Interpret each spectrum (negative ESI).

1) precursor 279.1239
279.124;9999 [C15H19O5- precursor] 235.134;5493 [C14H19O3-] 233.118;675 [C14H17O3-] 202.079;666
Assignment: Composition C15H19O5-; not identified further.

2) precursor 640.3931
594.388;9999 [C30H52N5O7-] 341.219;3105 [C16H29N4O4-] 469.340;1396 [C24H45N4O5-] 323.209;719 [C16H27N4O3-] 595.391;682 228.172;347 285.193;322 193.135;316 410.241;313 129.067;203
Assignment: Composition C31H54N5O9-; not identified further. Likely class: Peptidomimetics.

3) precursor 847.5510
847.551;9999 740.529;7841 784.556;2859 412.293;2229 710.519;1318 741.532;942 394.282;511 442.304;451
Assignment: No confident match or formula.

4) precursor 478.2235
409.153;9999 [C23H23NO6-•] 232.062;7582 [C12H10NO4-] 478.224;3274 [C28H32NO6- precursor] 352.119;1826 [C20H18NO5-] 177.092;676 [C11H13O2-] 189.043;657 202.079;378 410.156;374 233.067;338 176.035;243
Assignment: Composition C28H32NO6-; not identified further.

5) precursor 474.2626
474.263;9999 [C23H41NO7P- precursor] 277.218;6694 [C18H29O2-] 196.038;731 [C5H11NO5P-] 202.079;296 140.012;251 78.959;250 214.049;203 278.221;203
Assignment: lysophosphatidylethanolamine; LPE 18:3; C23H42NO7P; [M-H]-.

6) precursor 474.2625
474.263;9999 [C23H41NO7P- precursor] 277.218;6738 [C18H29O2-] 196.038;743 [C5H11NO5P-] 202.079;365 78.959;263 140.012;235 278.221;219 214.049;175
Assignment: LPE 18:3, C23H42NO7P, [M-H]-; lysophosphatidylethanolamine by its class-specific fragments. Double-bond position and branching are not determined.

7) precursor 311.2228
311.223;9999 [C18H31O4- precursor] 293.213;680 [C18H29O3-] 183.103;512 [C10H15O3-] 202.079;398 155.108;361 [C9H15O2-] 181.123;271 [C11H17O2-] 99.082;197 [C6H11O-]
Assignment: Composition C18H31O4-; not identified further.

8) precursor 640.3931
594.387;9999 [C30H52N5O7-] 202.079;1263 327.203;876 595.390;616 469.339;409 88.040;280 320.235;280 410.241;250 338.245;242 309.194;219
Assignment: Composition C31H54N5O9-; not identified further. Likely class: Peptidomimetics.

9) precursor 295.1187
295.119;9999 [C15H19O6- precursor] 277.108;3432 [C15H17O5-] 233.118;983 [C14H17O3-] 207.139;638 [C13H19O2-] 202.079;466
Assignment: Likely formula C15H20O6 ([M-H]-, ion C15H19O6-).
Candidates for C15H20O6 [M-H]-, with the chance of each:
- 3,5-bis(carboxymethyl)adamantane-1-carboxylic acid, O=C(O)CC12CC3CC(CC(=O)O)(C1)CC(C(=O)O)(C3)C2, p=0.10
- 5-(carboxymethyl)-7-methyladamantane-1,3-dicarboxylic acid, CC12CC3(CC(=O)O)CC(C(=O)O)(C1)CC(C(=O)O)(C2)C3, p=0.04
- O=C(O)CCCCCCCc1cc(O)cc(O)c1C(=O)O (in silico), p=0.03
- none of these, p=0.83

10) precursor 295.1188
295.119;9999 [C15H19O6- precursor] 277.108;3366 [C15H17O5-] 233.118;945 [C14H17O3-] 202.079;702 207.139;519 [C13H19O2-]
Assignment: Likely formula C15H20O6 ([M-H]-, ion C15H19O6-).
Candidates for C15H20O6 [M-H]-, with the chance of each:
- 3,5-bis(carboxymethyl)adamantane-1-carboxylic acid, O=C(O)CC12CC3CC(CC(=O)O)(C1)CC(C(=O)O)(C3)C2, p=0.10
- 5-(carboxymethyl)-7-methyladamantane-1,3-dicarboxylic acid, CC12CC3(CC(=O)O)CC(C(=O)O)(C1)CC(C(=O)O)(C2)C3, p=0.04
- O=C(O)CCCCCCCc1cc(O)cc(O)c1C(=O)O (in silico), p=0.03
- none of these, p=0.83

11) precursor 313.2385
313.239;9999 [C18H33O4- precursor] 295.228;404 [C18H31O3-] 202.079;360 129.092;194 [C7H13O2-] 115.040;124 [C5H7O3-] 127.076;113 [C7H11O2-] 99.082;100 [C6H11O-] 311.222;90 181.123;87 [C11H17O2-] 71.050;69 [C4H7O-]
Assignment: Likely formula C18H34O4 ([M-H]-, ion C18H33O4-).

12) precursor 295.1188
295.119;9999 [C15H19O6- precursor] 277.108;3437 [C15H17O5-] 233.118;1001 [C14H17O3-] 207.139;592 [C13H19O2-]
Assignment: Likely formula C15H20O6 ([M-H]-, ion C15H19O6-).
Candidates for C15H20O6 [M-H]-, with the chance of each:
- 3,5-bis(carboxymethyl)adamantane-1-carboxylic acid, O=C(O)CC12CC3CC(CC(=O)O)(C1)CC(C(=O)O)(C3)C2, p=0.10
- 5-(carboxymethyl)-7-methyladamantane-1,3-dicarboxylic acid, CC12CC3(CC(=O)O)CC(C(=O)O)(C1)CC(C(=O)O)(C2)C3, p=0.04
- O=C(O)CCCCCCCc1cc(O)cc(O)c1C(=O)O (in silico), p=0.03
- none of these, p=0.83

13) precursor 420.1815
351.111;9999 [C20H17NO5-•] 420.182;8232 [C25H26NO5- precursor] 176.035;1344 [C9H6NO3-] 202.079;828 175.028;755 244.098;752 [C14H14NO3-] 350.103;490 [C20H16NO5-] 336.089;240 352.114;183 334.110;152
Assignment: Composition C25H26NO5-; not identified further.

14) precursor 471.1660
471.166;9999 [C25H27O9- precursor] 453.156;2666 [C25H25O8-] 357.099;850 [C19H17O7-] 202.079;674 272.033;580 [C14H8O6-•] 295.098;515 [C18H15O4-] 288.028;495 [C14H8O7-•] 269.118;376 [C17H17O3-]
Assignment: Likely formula C25H28O9 ([M-H]-, ion C25H27O9-).

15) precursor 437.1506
437.151;9999 [C27H21N2O4- precursor] 340.085;587 [C21H12N2O3-•] 368.080;560 [C22H12N2O4-•] 311.083;229 [C20H11N2O2-] 312.091;124 [C20H12N2O2-•] 202.079;97 339.077;85 [C21H11N2O3-] 267.094;85 [C19H11N2-] 268.101;70 [C19H12N2-•] 421.118;70 [C26H17N2O4-]
Assignment: Likely formula C27H22N2O4 ([M-H]-, ion C27H21N2O4-). Likely class: Indoles and derivatives.
Candidates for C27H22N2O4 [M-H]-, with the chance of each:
- C=CC(C)(C)n1cc(C2=C(O)C(=O)C(c3c[nH]c4ccccc34)=C(O)C2=O)c2ccccc21, p=0.12
- Quinone C1-1, C=CC(C)(C)c1[nH]c2ccccc2c1C1=C(O)C(=O)C(c2c[nH]c3ccccc23)=C(O)C1=O, p=0.09
- CC(C)=CCn1cc(C2=C(O)C(=O)C(c3c[nH]c4ccccc34)=C(O)C2=O)c2ccccc21, p=0.08
- CC(C)=CCOC1=C(c2c[nH]c3ccccc23)C(=O)C(O)=C(c2c[nH]c3ccccc23)C1=O, p=0.05
- none of these, p=0.66

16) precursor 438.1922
351.112;9999 [C20H17NO5-•] 175.028;3130 [C9H5NO3-•] 334.109;2549 [C20H16NO4-] 202.079;1094 238.051;626 [C14H8NO3-] 189.043;597 369.122;588 420.181;583 [C25H26NO5-] 176.035;420 [C9H6NO3-]
Assignment: Likely formula C25H29NO6 ([M-H]-, ion C25H28NO6-).

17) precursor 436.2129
367.142;9999 [C21H21NO5-•] 190.051;9198 [C10H8NO3-] 436.214;2527 [C26H30NO5- precursor] 177.092;1349 [C11H13O2-] 202.079;564 368.145;255 191.056;179 175.076;135
Assignment: Composition C26H30NO5-; not identified further.

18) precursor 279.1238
235.134;9999 [C14H19O3-] 279.124;3391 [C15H19O5- precursor] 207.139;2531 [C13H19O2-] 202.079;820
Assignment: Composition C15H19O5-; not identified further.

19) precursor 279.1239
279.124;9999 [C15H19O5- precursor] 235.134;5639 [C14H19O3-] 233.118;692 [C14H17O3-] 207.139;514 [C13H19O2-]
Assignment: Composition C15H19O5-; not identified further.

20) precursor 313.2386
313.239;9999 [C18H33O4- precursor] 99.082;526 [C6H11O-] 295.228;493 [C18H31O3-] 71.050;406 [C4H7O-] 202.079;291 59.014;246 [C2H3O2-] 129.092;232 [C7H13O2-] 127.076;209 [C7H11O2-] 57.035;190 [C3H5O-] 115.040;184 [C5H7O3-]
Assignment: Likely formula C18H34O4 ([M-H]-, ion C18H33O4-).

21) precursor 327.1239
327.124;9999 [C19H19O5- precursor] 295.098;1581 [C18H15O4-] 243.030;1398 [C13H7O5-] 202.079;280
Assignment: Composition C19H19O5-; not identified further.

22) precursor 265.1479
265.148;9999 [C12H25O4S- precursor] 96.960;1980 [HO4S-] 202.079;90 221.155;90
Assignment: Likely formula C12H26O4S ([M-H]-, ion C12H25O4S-). Likely class: Organic sulfuric acids and derivatives.
Candidates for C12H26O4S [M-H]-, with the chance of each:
- Dodecyl sulfate, CCCCCCCCCCCCOS(=O)(=O)O, p=0.30
- dodecan-5-yl hydrogen sulfate, CCCCCCCC(CCCC)OS(=O)(=O)O, p=0.04
- 2-butyloctyl hydrogen sulfate, CCCCCCC(CCCC)COS(=O)(=O)O, p=0.03
- none of these, p=0.63

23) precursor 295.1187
295.119;9999 [C15H19O6- precursor] 277.108;3469 [C15H17O5-] 233.118;892 [C14H17O3-] 207.139;487 [C13H19O2-] 202.079;456
Assignment: Likely formula C15H20O6 ([M-H]-, ion C15H19O6-).
Candidates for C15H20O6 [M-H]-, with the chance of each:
- 3,5-bis(carboxymethyl)adamantane-1-carboxylic acid, O=C(O)CC12CC3CC(CC(=O)O)(C1)CC(C(=O)O)(C3)C2, p=0.10
- 5-(carboxymethyl)-7-methyladamantane-1,3-dicarboxylic acid, CC12CC3(CC(=O)O)CC(C(=O)O)(C1)CC(C(=O)O)(C2)C3, p=0.04
- O=C(O)CCCCCCCc1cc(O)cc(O)c1C(=O)O (in silico), p=0.03
- none of these, p=0.83

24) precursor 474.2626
474.263;9999 [C23H41NO7P- precursor] 277.218;6904 [C18H29O2-] 196.038;798 [C5H11NO5P-] 78.959;275 140.012;241 278.221;219 202.079;188 214.049;186
Assignment: LPE 18:3, C23H42NO7P, [M-H]-; lysophosphatidylethanolamine by its class-specific fragments.

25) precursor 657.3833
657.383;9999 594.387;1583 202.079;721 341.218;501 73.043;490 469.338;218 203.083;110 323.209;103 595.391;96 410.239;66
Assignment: Unassigned.

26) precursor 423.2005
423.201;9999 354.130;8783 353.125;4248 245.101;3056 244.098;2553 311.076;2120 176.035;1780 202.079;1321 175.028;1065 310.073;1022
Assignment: No annotation.

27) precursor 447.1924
378.123;9999 [C21H18N2O5-•] 377.115;3540 [C21H17N2O5-] 176.036;3230 [C9H6NO3-] 175.028;1271 [C9H5NO3-•] 447.194;1252 [C26H27N2O5- precursor] 334.109;609 [C20H16NO4-] 202.079;579 244.098;284 361.119;233
Assignment: Likely formula C26H28N2O5 ([M-H]-, ion C26H27N2O5-).

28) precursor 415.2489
415.249;9999 [C25H35O5- precursor] 194.058;8754 [C10H10O4-•] 150.069;3877 [C9H10O2-•] 371.259;1228 [C24H35O3-]
Assignment: Likely formula C25H36O5 ([M-H]-, ion C25H35O5-). Likely class: Prenol lipids.
Candidates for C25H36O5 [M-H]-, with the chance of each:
- CC(=CCC1(C)C(=O)C(C)=C(O)C(C(=O)O)=C1C)CCC=C(C)CCC1OC1(C)C, p=0.21
- COC(=O)C1=C(C)C(C)(CC=C(C)CCC=C(C)CCC2OC2(C)C)C(=O)C=C1O, p=0.04
- CC1=C2OC3(CC2(C)C(C)=C(C(=O)O)C1=O)C(C)CCC1C(C)(C)C(O)CCC13C, p=0.03
- none of these, p=0.72

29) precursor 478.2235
409.153;9999 [C23H23NO6-•] 232.062;7509 [C12H10NO4-] 478.223;3562 [C28H32NO6- precursor] 352.119;1765 [C20H18NO5-] 202.079;1380 177.092;671 [C11H13O2-] 176.035;649 [C9H6NO3-] 189.043;648
Assignment: Composition C28H32NO6-; not identified further.

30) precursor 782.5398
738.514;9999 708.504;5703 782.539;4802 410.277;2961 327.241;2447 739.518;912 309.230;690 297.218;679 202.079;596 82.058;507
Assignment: Not annotated.

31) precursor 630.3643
594.387;9999 [C30H52N5O7-] 228.172;1706 [C11H22N3O2-] 88.040;1701 [C3H6NO2-] 469.339;1299 [C24H45N4O5-] 210.161;1096 [C11H20N3O-] 630.365;1061 [C30H53ClN5O7- precursor] 327.202;1025 202.079;947 341.219;864 [C16H29N4O4-] 193.134;848 [C11H17N2O-]
Assignment: Likely formula C30H53N5O7 ([M+Cl]-, ion C30H53ClN5O7-). Likely class: Peptidomimetics.
Candidates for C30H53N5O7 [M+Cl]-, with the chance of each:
- emericellamide D, CCCCCCC(C)C1CC(=O)NCC(=O)NC(C(C)C)C(=O)NC(CC(C)C)C(=O)NC(C)C(=O)NC(C)C(=O)O1, p=0.14
- emericellamide C, CCCCCCCC1OC(=O)C(C)NC(=O)C(C)NC(=O)C(CC(C)C)NC(=O)C(C(C)C)NC(=O)CNC(=O)C1C, p=0.11
- CCCCCCCCC1CC(=O)NCC(=O)NC(C(C)C)C(=O)NC(CC(C)C)C(=O)NC(C)C(=O)NC(C)C(=O)O1 (in silico), p=0.09
- CCCCCCC(C)C1OC(=O)CNC(=O)C(C)NC(=O)C(CC(C)C)NC(=O)C(C(C)C)NC(=O)CNC(=O)C1C, p=0.04
- none of these, p=0.62

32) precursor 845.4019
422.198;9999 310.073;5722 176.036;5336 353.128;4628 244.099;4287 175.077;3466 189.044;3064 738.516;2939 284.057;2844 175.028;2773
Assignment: Unassigned.

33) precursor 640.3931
594.388;9999 [C30H52N5O7-] 341.219;3051 469.339;1373 323.209;719 [C16H27N4O3-] 595.390;682 285.193;334 228.172;331 410.241;289 193.135;289 202.079;273
Assignment: Composition C31H54N5O9-; not identified further. Likely class: Peptidomimetics.

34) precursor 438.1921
351.111;9999 [C20H17NO5-•] 420.181;3374 [C25H26NO5-] 369.121;1283 [C20H19NO6-•] 438.193;1180 [C25H28NO6- precursor] 202.079;1016 175.028;961
Assignment: Likely formula C25H29NO6 ([M-H]-, ion C25H28NO6-).

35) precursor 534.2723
534.273;9999 [C29H36N5O5- precursor] 361.224;901 [C19H29N4O3-] 343.214;873 [C19H27N4O2-] 344.198;640 [C19H26N3O3-] 326.188;500 [C19H24N3O2-] 172.040;417 [C10H6NO2-] 403.235;370 [C21H31N4O4-] 179.119;316 [C10H15N2O-] 189.067;303 [C10H9N2O2-] 115.088;291 [C5H11N2O-]
Assignment: Likely formula C29H37N5O5 ([M-H]-, ion C29H36N5O5-).

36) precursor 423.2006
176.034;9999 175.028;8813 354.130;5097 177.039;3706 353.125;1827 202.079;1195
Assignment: Unknown.

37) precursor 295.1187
295.119;9999 [C15H19O6- precursor] 277.108;3625 [C15H17O5-] 233.118;1091 [C14H17O3-] 207.139;542 [C13H19O2-] 202.079;433
Assignment: Likely formula C15H20O6 ([M-H]-, ion C15H19O6-).
Candidates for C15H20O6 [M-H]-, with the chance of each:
- 3,5-bis(carboxymethyl)adamantane-1-carboxylic acid, O=C(O)CC12CC3CC(CC(=O)O)(C1)CC(C(=O)O)(C3)C2, p=0.10
- 5-(carboxymethyl)-7-methyladamantane-1,3-dicarboxylic acid, CC12CC3(CC(=O)O)CC(C(=O)O)(C1)CC(C(=O)O)(C2)C3, p=0.04
- O=C(O)CCCCCCCc1cc(O)cc(O)c1C(=O)O (in silico), p=0.03
- none of these, p=0.83

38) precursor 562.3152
502.294;9999 [C25H45NO7P-] 277.217;4956 [C18H29O2-] 562.315;3271 [C27H49NO9P- precursor] 224.069;523 [C7H15NO5P-] 503.302;403 202.079;240 78.959;204 168.043;128 278.221;117 242.080;116
Assignment: Level 3: LPC 18:3 | C26H48NO7P | [M+HCOO]-. Double-bond position and branching are not determined.
